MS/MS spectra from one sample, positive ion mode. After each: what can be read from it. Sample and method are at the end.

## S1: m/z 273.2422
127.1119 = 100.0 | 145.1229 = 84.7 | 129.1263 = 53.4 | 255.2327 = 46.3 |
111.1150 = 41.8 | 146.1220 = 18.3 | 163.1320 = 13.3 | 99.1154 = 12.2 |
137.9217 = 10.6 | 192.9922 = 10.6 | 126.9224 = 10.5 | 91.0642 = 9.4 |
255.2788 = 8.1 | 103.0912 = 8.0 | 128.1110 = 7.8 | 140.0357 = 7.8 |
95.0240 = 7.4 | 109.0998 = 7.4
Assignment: Likely formula C16H32O3 ([M+H]+, ion C16H33O3+). (p = 0.97). It comes off at 427 s.
Annotated peaks: 99.1154 C7H15+; 109.0998 C8H13+; 127.1119 C8H15O+; 129.1263 C8H17O+; 145.1229 C8H17O2+; 163.1320 C8H19O3+; 255.2327 C16H31O2+

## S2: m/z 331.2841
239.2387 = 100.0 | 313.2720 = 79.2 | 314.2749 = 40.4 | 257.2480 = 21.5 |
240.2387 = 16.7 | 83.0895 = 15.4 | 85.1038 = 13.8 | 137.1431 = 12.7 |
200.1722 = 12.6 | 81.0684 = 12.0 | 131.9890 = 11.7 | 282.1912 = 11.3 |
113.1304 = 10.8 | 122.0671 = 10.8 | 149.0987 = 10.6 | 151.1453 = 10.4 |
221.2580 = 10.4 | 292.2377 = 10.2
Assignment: Composition C19H39O4+; not identified further. (p = 0.99). It comes off at 448 s.
Annotated peaks: 81.0684 C6H9+; 239.2387 C16H31O+; 257.2480 C16H33O2+; 313.2720 C19H37O3+

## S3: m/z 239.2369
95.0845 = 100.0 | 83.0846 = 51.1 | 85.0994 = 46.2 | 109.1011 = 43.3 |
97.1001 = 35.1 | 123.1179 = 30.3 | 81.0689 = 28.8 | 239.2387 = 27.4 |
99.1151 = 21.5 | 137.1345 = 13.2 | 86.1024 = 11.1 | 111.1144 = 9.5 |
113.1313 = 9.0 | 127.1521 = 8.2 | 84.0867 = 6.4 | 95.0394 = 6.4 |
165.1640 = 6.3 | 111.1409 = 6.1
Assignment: Composition C16H31O+; not identified further. Possibly formed in the source. (p = 1.00). It comes off at 474 s.
Annotated peaks: 81.0689 C6H9+; 83.0846 C6H11+; 95.0845 C7H11+; 97.1001 C7H13+; 109.1011 C8H13+; 113.1313 C8H17+; 123.1179 C9H15+; 165.1640 C12H21+; 239.2387 precursor

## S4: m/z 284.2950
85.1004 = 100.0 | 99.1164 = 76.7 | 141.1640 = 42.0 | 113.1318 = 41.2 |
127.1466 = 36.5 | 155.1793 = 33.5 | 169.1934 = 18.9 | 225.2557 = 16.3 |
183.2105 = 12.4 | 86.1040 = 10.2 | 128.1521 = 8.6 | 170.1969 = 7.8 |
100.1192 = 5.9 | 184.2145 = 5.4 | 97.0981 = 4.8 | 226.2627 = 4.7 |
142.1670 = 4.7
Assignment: Composition C18H38NO+; not identified further. (p = 0.99). It comes off at 500 s.
Annotated peaks: 85.1004 C6H13+; 99.1164 C7H15+; 113.1318 C8H17+; 127.1466 C9H19+; 141.1640 C10H21+; 155.1793 C11H23+; 183.2105 C13H27+; 225.2557 C16H33+

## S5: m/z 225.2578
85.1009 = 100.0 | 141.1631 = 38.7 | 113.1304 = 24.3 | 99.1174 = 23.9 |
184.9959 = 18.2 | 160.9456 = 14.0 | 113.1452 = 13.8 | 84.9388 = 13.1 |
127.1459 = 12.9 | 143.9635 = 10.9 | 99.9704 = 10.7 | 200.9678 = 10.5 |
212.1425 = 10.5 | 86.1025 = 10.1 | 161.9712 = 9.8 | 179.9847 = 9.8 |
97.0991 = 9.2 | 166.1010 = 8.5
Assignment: Composition C16H33+; not identified further. (p = 0.94). It comes off at 500 s.
Annotated peaks: 85.1009 C6H13+; 99.1174 C7H15+; 141.1631 C10H21+

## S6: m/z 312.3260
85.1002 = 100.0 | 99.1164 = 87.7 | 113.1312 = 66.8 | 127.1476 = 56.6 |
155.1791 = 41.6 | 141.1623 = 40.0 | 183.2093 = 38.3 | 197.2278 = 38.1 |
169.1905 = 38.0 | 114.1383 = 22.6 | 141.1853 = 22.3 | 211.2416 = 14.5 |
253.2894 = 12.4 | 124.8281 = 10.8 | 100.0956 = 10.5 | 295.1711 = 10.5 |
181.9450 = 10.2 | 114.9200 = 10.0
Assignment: Composition C20H42NO+; not identified further. (p = 0.98). It comes off at 536 s.
Annotated peaks: 85.1002 C6H13+; 99.1164 C7H15+; 113.1312 C8H17+; 127.1476 C9H19+; 141.1623 C10H21+; 155.1791 C11H23+; 183.2093 C13H27+; 197.2278 C14H29+; 211.2416 C15H31+; 253.2894 C18H37+

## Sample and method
Organism listed for the study: Homo sapiens
Acquired on: maXis
Material: personal beauty product
Method: UPLC-Q-TOF maXis positive mode
Data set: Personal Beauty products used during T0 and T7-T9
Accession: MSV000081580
